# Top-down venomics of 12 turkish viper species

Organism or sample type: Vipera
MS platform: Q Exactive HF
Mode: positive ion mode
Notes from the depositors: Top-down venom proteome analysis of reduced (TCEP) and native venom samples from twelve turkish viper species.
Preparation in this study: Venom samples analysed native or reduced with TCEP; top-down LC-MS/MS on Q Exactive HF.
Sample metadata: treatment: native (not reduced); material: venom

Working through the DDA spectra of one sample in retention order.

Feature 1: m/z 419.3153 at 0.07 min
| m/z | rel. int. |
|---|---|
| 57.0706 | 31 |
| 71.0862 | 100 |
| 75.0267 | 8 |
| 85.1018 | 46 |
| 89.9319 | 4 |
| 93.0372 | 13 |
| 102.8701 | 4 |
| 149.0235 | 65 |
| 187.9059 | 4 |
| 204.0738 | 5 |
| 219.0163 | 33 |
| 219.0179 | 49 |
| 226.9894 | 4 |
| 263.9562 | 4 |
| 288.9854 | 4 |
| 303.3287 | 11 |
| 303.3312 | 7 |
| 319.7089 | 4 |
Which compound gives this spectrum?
C26H43O4+; most likely C26H42O4 as [M+H]+. No structure assigned. Class: Benzene and substituted derivatives. (p = 0.98).
Peak formulas, by exact mass: 149.0235 = C8H5O3+ | 85.1018 = C6H13+ | 71.0862 = C5H11+ | 57.0706 = C4H9+
Chance of each structure for C26H42O4 [M+H]+: Maxacalcitol, C=C1C(=CC=C2CCCC3(C)C2CCC3C(C)OCCC(C)(C)O)CC(O)CC1O, p=0.30 | Diisononyl phthalate, CC(C)CCCCCCOC(=O)c1ccccc1C(=O)OCCCCCCC(C)C, p=0.12 | Octyl decyl phthalate, CCCCCCCCCCOC(=O)c1ccccc1C(=O)OCCCCCCCC, p=0.06 | none of these, p=0.52

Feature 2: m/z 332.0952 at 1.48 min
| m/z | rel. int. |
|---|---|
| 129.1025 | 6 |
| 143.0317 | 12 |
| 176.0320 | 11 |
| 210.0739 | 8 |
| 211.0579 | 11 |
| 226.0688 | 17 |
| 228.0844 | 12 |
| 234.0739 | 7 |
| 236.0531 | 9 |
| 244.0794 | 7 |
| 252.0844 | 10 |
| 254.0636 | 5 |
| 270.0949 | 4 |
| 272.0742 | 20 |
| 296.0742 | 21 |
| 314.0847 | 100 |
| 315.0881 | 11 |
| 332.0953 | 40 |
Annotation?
[M+Na]+ of N-acetylneuraminate (C11H19NO9); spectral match. CC(=O)NC1C(O)CC(O)(C(=O)O)OC1C(O)C(O)CO.
Peak formulas, by exact mass: 332.0953 = precursor | 314.0847 = C11H17NNaO8+ (H2O lost) | 272.0742 = C9H15NNaO7+ (C2H4O2 lost) | 270.0949 = C10H17NNaO6+ (CH2O3 lost) | 254.0636 = C9H13NNaO6+ (C2H6O3 lost) | 252.0844 = C10H15NNaO5+ (CH4O4 lost) | 244.0794 = C8H15NNaO6+ (C3H4O3 lost) | 228.0844 = C8H15NNaO5+ | 226.0688 = C8H13NNaO5+ | 211.0579 = C8H12NaO5+ | 210.0739 = C8H13NNaO4+ | 143.0317 = C4H8NaO4+

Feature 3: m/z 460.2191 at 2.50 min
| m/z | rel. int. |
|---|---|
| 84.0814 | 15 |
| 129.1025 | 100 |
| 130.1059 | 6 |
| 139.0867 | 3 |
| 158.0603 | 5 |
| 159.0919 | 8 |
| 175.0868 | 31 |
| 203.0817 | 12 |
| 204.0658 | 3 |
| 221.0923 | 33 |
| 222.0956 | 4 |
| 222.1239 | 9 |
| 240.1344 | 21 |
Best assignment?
Ion formula C22H30N5O6+; adduct and structure open. (p = 0.92).
Peak formulas, by exact mass: 240.1344 = C11H18N3O3+ | 222.1239 = C11H16N3O2+ | 221.0923 = C11H13N2O3+ | 203.0817 = C11H11N2O2+ | 175.0868 = C10H11N2O+ | 159.0919 = C10H11N2+ | 158.0603 = C10H8NO+ | 129.1025 = C6H13N2O+ | 84.0814 = C5H10N+

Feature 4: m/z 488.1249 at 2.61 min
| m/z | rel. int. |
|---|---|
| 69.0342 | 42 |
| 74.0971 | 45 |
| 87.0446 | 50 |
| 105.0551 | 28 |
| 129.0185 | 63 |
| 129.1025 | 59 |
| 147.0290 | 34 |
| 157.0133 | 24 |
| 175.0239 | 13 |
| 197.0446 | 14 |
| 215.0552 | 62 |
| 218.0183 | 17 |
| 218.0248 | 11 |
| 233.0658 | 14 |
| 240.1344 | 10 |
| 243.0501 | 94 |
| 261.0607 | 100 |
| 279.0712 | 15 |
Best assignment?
Ion formula C16H26NO16+; adduct and structure open. (p = 0.99).
Peak formulas, by exact mass: 279.0712 = C10H15O9+ | 261.0607 = C10H13O8+ | 243.0501 = C10H11O7+ | 233.0658 = C9H13O7+ | 215.0552 = C9H11O6+ | 197.0446 = C9H9O5+ | 175.0239 = C6H7O6+ | 157.0133 = C6H5O5+ | 147.0290 = C5H7O5+ | 129.0185 = C5H5O4+ | 105.0551 = C4H9O3+ | 87.0446 = C4H7O2+ | 69.0342 = C4H5O+

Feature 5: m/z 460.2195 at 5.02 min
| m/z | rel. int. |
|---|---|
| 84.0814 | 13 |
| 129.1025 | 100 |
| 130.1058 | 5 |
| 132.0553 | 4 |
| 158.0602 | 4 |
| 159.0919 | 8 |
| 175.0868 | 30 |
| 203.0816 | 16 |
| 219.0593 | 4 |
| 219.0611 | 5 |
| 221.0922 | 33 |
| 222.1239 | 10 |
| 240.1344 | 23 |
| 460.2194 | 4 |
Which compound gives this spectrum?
Ion formula C22H30N5O6+; adduct and structure open. Class: Carboxylic acids and derivatives. (p = 0.92).
Peak formulas, by exact mass: 460.2194 = precursor | 240.1344 = C11H18N3O3+ | 222.1239 = C11H16N3O2+ | 221.0922 = C11H13N2O3+ | 219.0611 = C7H11N2O6+ | 203.0816 = C11H11N2O2+ | 175.0868 = C10H11N2O+ | 159.0919 = C10H11N2+ | 132.0553 = C7H6N3+ | 129.1025 = C6H13N2O+ | 84.0814 = C5H10N+

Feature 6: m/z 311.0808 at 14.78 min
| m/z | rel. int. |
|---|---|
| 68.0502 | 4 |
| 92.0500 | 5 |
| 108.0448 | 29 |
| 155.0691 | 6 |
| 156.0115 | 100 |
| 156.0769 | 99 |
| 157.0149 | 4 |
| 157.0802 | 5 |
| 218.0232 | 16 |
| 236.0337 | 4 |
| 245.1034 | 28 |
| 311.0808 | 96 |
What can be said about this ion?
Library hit: Sulfadimethoxine; C12H14N4O4S; [M+H]+; COc1cc(NS(=O)(=O)c2ccc(N)cc2)nc(OC)n1. The isomer Sulfadoxine (COc1ncnc(NS(=O)(=O)c2ccc(N)cc2)c1OC) fits about as well.
Peak formulas, by exact mass: 311.0808 = precursor | 245.1034 = C12H13N4O2+ (H2O2S lost) | 218.0232 = C6H8N3O4S+ (C6H7N lost) | 156.0769 = C6H10N3O2+ | 156.0115 = C6H6NO2S+ | 108.0448 = C6H6NO+ | 92.0500 = C6H6N+

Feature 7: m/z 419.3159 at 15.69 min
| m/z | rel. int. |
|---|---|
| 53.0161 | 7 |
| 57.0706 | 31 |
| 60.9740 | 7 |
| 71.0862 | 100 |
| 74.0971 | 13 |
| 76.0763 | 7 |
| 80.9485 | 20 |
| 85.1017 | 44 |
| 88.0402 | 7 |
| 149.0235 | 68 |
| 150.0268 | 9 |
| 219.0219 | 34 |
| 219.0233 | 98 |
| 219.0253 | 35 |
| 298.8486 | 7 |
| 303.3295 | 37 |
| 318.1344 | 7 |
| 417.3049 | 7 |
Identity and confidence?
C26H43O4+; most likely C26H42O4 as [M+H]+. No structure assigned. (p = 0.90).
Peak formulas, by exact mass: 149.0235 = C8H5O3+ | 85.1017 = C6H13+ | 71.0862 = C5H11+ | 57.0706 = C4H9+
Chance of each structure for C26H42O4 [M+H]+: Maxacalcitol, C=C1C(=CC=C2CCCC3(C)C2CCC3C(C)OCCC(C)(C)O)CC(O)CC1O, p=0.25 | Diisononyl phthalate, CC(C)CCCCCCOC(=O)c1ccccc1C(=O)OCCCCCCC(C)C, p=0.09 | Octyl decyl phthalate, CCCCCCCCCCOC(=O)c1ccccc1C(=O)OCCCCCCCC, p=0.05 | none of these, p=0.61

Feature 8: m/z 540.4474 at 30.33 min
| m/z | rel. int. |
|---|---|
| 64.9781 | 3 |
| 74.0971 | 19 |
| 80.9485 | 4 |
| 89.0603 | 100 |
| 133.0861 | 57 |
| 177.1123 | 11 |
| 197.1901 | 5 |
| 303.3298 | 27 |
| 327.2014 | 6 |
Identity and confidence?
C28H62NO8+; most likely C28H58O8 as [M+NH4]+. No structure assigned. Class: Organooxygen compounds. (p = 0.91).
Peak formulas, by exact mass: 327.2014 = C14H31O8+ | 197.1901 = C13H25O+
Chance of each structure for C28H58O8 [M+NH4]+: CCCCCCCCCCCCCCOCCOCCOCCOCCOCCOCCOCCO, p=0.25 | CCCCCCCCCCCCC(C)OCCOCCOCCOCCOCCOCCOCCO (in silico), p=0.08 | none of these, p=0.67

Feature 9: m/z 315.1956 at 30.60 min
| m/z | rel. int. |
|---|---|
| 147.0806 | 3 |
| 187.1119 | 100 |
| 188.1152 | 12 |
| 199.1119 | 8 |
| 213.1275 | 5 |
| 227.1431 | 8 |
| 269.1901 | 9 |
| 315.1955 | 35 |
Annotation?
C20H26O3, seen as [M+H]+. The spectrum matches 1,4a-dimethyl-9-oxo-7-propan-2-yl-3,4,10,10a-tetrahydro-2H-phenanthrene-1-carboxylic acid, CC(C)c1ccc2c(c1)C(=O)CC1C(C)(C(=O)O)CCCC21C (MSI level 2).
Peak formulas, by exact mass: 315.1955 = precursor | 269.1901 = C19H25O+ (CH2O2 lost) | 227.1431 = C16H19O+ (C4H8O2 lost) | 213.1275 = C15H17O+ | 199.1119 = C14H15O+ | 187.1119 = C13H15O+ | 147.0806 = C10H11O+

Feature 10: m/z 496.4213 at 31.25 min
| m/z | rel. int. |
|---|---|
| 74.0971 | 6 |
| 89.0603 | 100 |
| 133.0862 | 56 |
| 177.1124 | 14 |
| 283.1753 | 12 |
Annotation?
C26H58NO7+; most likely C26H54O7 as [M+NH4]+. No structure assigned. (p = 0.90).
Peak formulas, by exact mass: 283.1753 = C12H27O7+
Chance of each structure for C26H54O7 [M+NH4]+: 3,6,9,12,15,18-Hexaoxadotriacontan-1-ol, CCCCCCCCCCCCCCOCCOCCOCCOCCOCCOCCO, p=0.30 | CCCCCCCCCCCCC(C)OCCOCCOCCOCCOCCOCCO (in silico), p=0.07 | none of these, p=0.63

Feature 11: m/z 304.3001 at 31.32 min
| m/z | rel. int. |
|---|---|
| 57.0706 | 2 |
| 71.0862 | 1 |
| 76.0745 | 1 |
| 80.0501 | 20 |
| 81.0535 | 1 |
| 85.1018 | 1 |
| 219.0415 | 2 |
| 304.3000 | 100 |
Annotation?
Ion formula C21H38N+; adduct and structure open. Class: Pyridines and derivatives. (p = 1.00).
Peak formulas, by exact mass: 304.3000 = precursor | 80.0501 = C5H6N+ | 71.0862 = C5H11+ | 57.0706 = C4H9+

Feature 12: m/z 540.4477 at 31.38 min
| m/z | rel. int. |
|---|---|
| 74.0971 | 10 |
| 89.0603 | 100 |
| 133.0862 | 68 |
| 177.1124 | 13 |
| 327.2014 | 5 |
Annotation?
C28H62NO8+; most likely C28H58O8 as [M+NH4]+. No structure assigned. Class: Organooxygen compounds. (p = 0.93).
Peak formulas, by exact mass: 327.2014 = C14H31O8+
Chance of each structure for C28H58O8 [M+NH4]+: CCCCCCCCCCCCCCOCCOCCOCCOCCOCCOCCOCCO, p=0.25 | CCCCCCCCCCCCC(C)OCCOCCOCCOCCOCCOCCOCCO (in silico), p=0.08 | none of these, p=0.67

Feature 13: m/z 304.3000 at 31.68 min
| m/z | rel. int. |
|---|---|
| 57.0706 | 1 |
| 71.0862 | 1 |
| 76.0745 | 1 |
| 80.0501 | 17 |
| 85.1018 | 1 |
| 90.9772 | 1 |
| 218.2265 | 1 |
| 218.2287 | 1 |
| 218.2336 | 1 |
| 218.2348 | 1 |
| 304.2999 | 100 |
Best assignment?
Cetylpyridinium, CCCCCCCCCCCCCCCC[n+]1ccccc1 or a close isomer (C21H38N, [M]+). (p = 0.96).
Peak formulas, by exact mass: 304.2999 = precursor | 85.1018 = C6H13+ | 80.0501 = C5H6N+ | 71.0862 = C5H11+ | 57.0706 = C4H9+
Chance of each structure for C21H38N [M]+: Cetylpyridinium, CCCCCCCCCCCCCCCC[n+]1ccccc1, p=0.96 | none of these, p=0.04

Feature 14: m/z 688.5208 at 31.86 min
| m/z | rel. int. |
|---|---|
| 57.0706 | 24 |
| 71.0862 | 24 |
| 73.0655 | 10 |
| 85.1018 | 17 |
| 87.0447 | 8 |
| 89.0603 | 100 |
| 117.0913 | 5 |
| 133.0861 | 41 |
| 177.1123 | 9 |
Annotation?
C34H74NO12+; most likely C34H70O12 as [M+NH4]+. No structure assigned. (p = 0.96).
Peak formulas, by exact mass: 177.1123 = C8H17O4+ | 133.0861 = C6H13O3+ | 117.0913 = C6H13O2+ | 89.0603 = C4H9O2+ | 87.0447 = C4H7O2+ | 85.1018 = C6H13+ | 73.0655 = C4H9O+ | 71.0862 = C5H11+ | 57.0706 = C4H9+
Chance of each structure for C34H70O12 [M+NH4]+: CCCCCCCCCCCCOCCOCCOCCOCCOCCOCCOCCOCCOCCOCCOCCO, p=0.52 | none of these, p=0.48

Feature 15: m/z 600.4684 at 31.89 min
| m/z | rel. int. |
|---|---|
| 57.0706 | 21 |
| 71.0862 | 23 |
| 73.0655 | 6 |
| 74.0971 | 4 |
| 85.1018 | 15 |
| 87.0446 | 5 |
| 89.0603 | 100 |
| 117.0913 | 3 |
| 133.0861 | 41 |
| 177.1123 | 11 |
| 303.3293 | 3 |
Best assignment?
[M+NH4]+, C30H62O10, CCCCCCCCCCCCOCCOCCOCCOCCOCCOCCOCCOCCOCCO, Polidocanol [level 2] Chain isomers are possible.
Peak formulas, by exact mass: 177.1123 = C8H17O4+ | 133.0861 = C6H13O3+ | 117.0913 = C6H13O2+ | 89.0603 = C4H9O2+ | 87.0446 = C4H7O2+ | 85.1018 = C6H13+ | 73.0655 = C4H9O+ | 71.0862 = C5H11+ | 57.0706 = C4H9+

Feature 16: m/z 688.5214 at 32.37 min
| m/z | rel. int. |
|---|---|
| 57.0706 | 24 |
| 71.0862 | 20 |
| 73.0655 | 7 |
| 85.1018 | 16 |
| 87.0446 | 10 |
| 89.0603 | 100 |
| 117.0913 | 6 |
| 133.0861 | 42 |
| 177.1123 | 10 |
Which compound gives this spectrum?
C34H74NO12+; most likely C34H70O12 as [M+NH4]+. No structure assigned. (p = 0.96).
Peak formulas, by exact mass: 177.1123 = C8H17O4+ | 133.0861 = C6H13O3+ | 117.0913 = C6H13O2+ | 89.0603 = C4H9O2+ | 87.0446 = C4H7O2+ | 85.1018 = C6H13+ | 73.0655 = C4H9O+ | 71.0862 = C5H11+ | 57.0706 = C4H9+
Chance of each structure for C34H70O12 [M+NH4]+: CCCCCCCCCCCCOCCOCCOCCOCCOCCOCCOCCOCCOCCOCCOCCO, p=0.52 | none of these, p=0.48

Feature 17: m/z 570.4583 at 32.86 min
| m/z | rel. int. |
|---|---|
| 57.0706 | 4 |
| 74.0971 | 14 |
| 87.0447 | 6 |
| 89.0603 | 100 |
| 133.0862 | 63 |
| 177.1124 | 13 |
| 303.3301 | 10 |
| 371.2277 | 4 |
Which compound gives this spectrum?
C29H64NO9+; most likely C29H60O9 as [M+NH4]+. No structure assigned. (p = 0.94).
Peak formulas, by exact mass: 177.1124 = C8H17O4+ | 133.0862 = C6H13O3+ | 89.0603 = C4H9O2+ | 87.0447 = C4H7O2+
Chance of each structure for C29H60O9 [M+NH4]+: CCCCCCCCCCCC(C)OCCOCCOCCOCCOCCOCCOCCOCCO, p=0.26 | CCCCCCCCCCCCCOCCOCCOCCOCCOCCOCCOCCOCCO, p=0.14 | CCCCCCCCCCC(CC)OCCOCCOCCOCCOCCOCCOCCOCCO (in silico), p=0.04 | CCCCCCC(CCCCCC)OCCOCCOCCOCCOCCOCCOCCOCCO (in silico), p=0.03 | none of these, p=0.53

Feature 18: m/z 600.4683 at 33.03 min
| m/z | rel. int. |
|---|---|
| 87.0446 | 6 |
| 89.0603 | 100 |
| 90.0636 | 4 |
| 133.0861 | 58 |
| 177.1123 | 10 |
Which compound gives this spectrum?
Polidocanol, CCCCCCCCCCCCOCCOCCOCCOCCOCCOCCOCCOCCOCCO or a close isomer (C30H62O10, [M+NH4]+). (p = 0.98).
Peak formulas, by exact mass: 177.1123 = C8H17O4+ | 133.0861 = C6H13O3+ | 89.0603 = C4H9O2+ | 87.0446 = C4H7O2+
Chance of each structure for C30H62O10 [M+NH4]+: Polidocanol, CCCCCCCCCCCCOCCOCCOCCOCCOCCOCCOCCOCCOCCO, p=0.44 | none of these, p=0.56

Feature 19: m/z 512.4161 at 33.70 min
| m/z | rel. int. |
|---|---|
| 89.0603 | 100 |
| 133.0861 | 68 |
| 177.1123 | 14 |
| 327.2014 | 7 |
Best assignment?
C26H58NO8+; most likely C26H54O8 as [M+NH4]+. No structure assigned. (p = 0.93).
Peak formulas, by exact mass: 327.2014 = C14H31O8+ | 177.1123 = C8H17O4+ | 133.0861 = C6H13O3+ | 89.0603 = C4H9O2+
Chance of each structure for C26H54O8 [M+NH4]+: Dodecylheptaglycol, CCCCCCCCCCCCOCCOCCOCCOCCOCCOCCOCCO, p=0.25 | CCCCCCCCCCC(C)OCCOCCOCCOCCOCCOCCOCCO (in silico), p=0.04 | none of these, p=0.71

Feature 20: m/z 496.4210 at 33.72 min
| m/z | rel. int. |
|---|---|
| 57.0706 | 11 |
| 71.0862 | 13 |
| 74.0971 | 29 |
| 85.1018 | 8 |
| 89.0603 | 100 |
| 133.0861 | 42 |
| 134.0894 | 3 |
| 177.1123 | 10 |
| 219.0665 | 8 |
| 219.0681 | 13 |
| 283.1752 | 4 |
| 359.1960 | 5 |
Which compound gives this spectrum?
Ion formula C26H58NO7+; adduct and structure open. Class: Organooxygen compounds. (p = 0.96).
Peak formulas, by exact mass: 283.1752 = C12H27O7+ | 85.1018 = C6H13+ | 71.0862 = C5H11+ | 57.0706 = C4H9+

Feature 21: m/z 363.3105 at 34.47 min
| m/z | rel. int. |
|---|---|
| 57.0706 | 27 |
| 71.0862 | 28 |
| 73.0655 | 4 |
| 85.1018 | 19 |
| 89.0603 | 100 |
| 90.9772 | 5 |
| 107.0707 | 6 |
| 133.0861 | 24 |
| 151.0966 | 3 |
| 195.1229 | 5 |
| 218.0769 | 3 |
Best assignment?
Level 3: C20H42O5 | [M+H]+ | 3,6,9,12-Tetraoxatetracosan-1-ol or isomer | CCCCCCCCCCCCOCCOCCOCCOCCO Branching and double-bond position are not determined by this spectrum.
Peak formulas, by exact mass: 195.1229 = C8H19O5+ | 151.0966 = C6H15O4+ | 107.0707 = C4H11O3+ | 85.1018 = C6H13+ | 73.0655 = C4H9O+ | 71.0862 = C5H11+ | 57.0706 = C4H9+

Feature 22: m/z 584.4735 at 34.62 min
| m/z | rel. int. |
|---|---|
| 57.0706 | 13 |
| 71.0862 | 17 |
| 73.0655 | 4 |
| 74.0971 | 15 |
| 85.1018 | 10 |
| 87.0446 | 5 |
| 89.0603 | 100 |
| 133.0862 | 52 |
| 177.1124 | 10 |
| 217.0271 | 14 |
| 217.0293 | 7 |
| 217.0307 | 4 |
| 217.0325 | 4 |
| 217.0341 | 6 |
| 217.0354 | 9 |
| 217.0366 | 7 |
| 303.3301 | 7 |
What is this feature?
C30H66NO9+; most likely C30H62O9 as [M+NH4]+. No structure assigned. Class: Organooxygen compounds. (p = 0.96).
Peak formulas, by exact mass: 177.1124 = C8H17O4+ | 133.0862 = C6H13O3+ | 89.0603 = C4H9O2+ | 87.0446 = C4H7O2+ | 85.1018 = C6H13+ | 73.0655 = C4H9O+ | 71.0862 = C5H11+ | 57.0706 = C4H9+
Chance of each structure for C30H62O9 [M+NH4]+: CCCCCCCCCCCCCCOCCOCCOCCOCCOCCOCCOCCOCCO, p=0.51 | none of these, p=0.49

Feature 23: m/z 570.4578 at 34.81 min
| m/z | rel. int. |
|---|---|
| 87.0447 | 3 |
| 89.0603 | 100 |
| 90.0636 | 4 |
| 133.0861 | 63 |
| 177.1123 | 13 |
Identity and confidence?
C29H64NO9+; most likely C29H60O9 as [M+NH4]+. No structure assigned. Class: Organooxygen compounds. (p = 0.96).
Peak formulas, by exact mass: 177.1123 = C8H17O4+ | 133.0861 = C6H13O3+ | 89.0603 = C4H9O2+
Chance of each structure for C29H60O9 [M+NH4]+: CCCCCCCCCCCC(C)OCCOCCOCCOCCOCCOCCOCCOCCO, p=0.26 | CCCCCCCCCCCCCOCCOCCOCCOCCOCCOCCOCCOCCO, p=0.14 | CCCCCCCCCCC(CC)OCCOCCOCCOCCOCCOCCOCCOCCO (in silico), p=0.04 | CCCCCCC(CCCCCC)OCCOCCOCCOCCOCCOCCOCCOCCO (in silico), p=0.03 | none of these, p=0.53

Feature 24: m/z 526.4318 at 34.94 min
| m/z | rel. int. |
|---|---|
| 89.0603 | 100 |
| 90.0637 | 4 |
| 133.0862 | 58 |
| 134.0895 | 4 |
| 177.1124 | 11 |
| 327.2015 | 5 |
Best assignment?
C27H60NO8+; most likely C27H56O8 as [M+NH4]+. No structure assigned. Class: Organooxygen compounds. (p = 0.98).
Peak formulas, by exact mass: 327.2015 = C14H31O8+
Chance of each structure for C27H56O8 [M+NH4]+: CCCCCCCCCCCCCOCCOCCOCCOCCOCCOCCOCCO, p=0.19 | CCCCCCCCCCCC(C)OCCOCCOCCOCCOCCOCCOCCO (in silico), p=0.10 | none of these, p=0.71

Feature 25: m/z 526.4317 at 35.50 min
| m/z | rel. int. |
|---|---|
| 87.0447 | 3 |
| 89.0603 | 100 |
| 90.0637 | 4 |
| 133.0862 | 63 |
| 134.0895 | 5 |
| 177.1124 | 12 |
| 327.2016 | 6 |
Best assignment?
C27H60NO8+; most likely C27H56O8 as [M+NH4]+. No structure assigned. (p = 0.98).
Peak formulas, by exact mass: 327.2016 = C14H31O8+
Chance of each structure for C27H56O8 [M+NH4]+: CCCCCCCCCCCCCOCCOCCOCCOCCOCCOCCOCCO, p=0.19 | CCCCCCCCCCCC(C)OCCOCCOCCOCCOCCOCCOCCO (in silico), p=0.10 | none of these, p=0.71

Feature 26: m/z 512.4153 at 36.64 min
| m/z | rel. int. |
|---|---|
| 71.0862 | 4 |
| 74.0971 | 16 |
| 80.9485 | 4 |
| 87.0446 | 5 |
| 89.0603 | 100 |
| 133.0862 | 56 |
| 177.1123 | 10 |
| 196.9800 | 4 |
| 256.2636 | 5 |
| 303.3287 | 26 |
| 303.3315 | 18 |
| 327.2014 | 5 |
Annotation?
C26H58NO8+; most likely C26H54O8 as [M+NH4]+. No structure assigned. (p = 0.90).
Peak formulas, by exact mass: 327.2014 = C14H31O8+ | 256.2636 = C16H34NO+ | 177.1123 = C8H17O4+ | 133.0862 = C6H13O3+ | 89.0603 = C4H9O2+ | 87.0446 = C4H7O2+
Chance of each structure for C26H54O8 [M+NH4]+: Dodecylheptaglycol, CCCCCCCCCCCCOCCOCCOCCOCCOCCOCCOCCO, p=0.30 | CCCCCCCCCCC(C)OCCOCCOCCOCCOCCOCCOCCO (in silico), p=0.05 | none of these, p=0.65
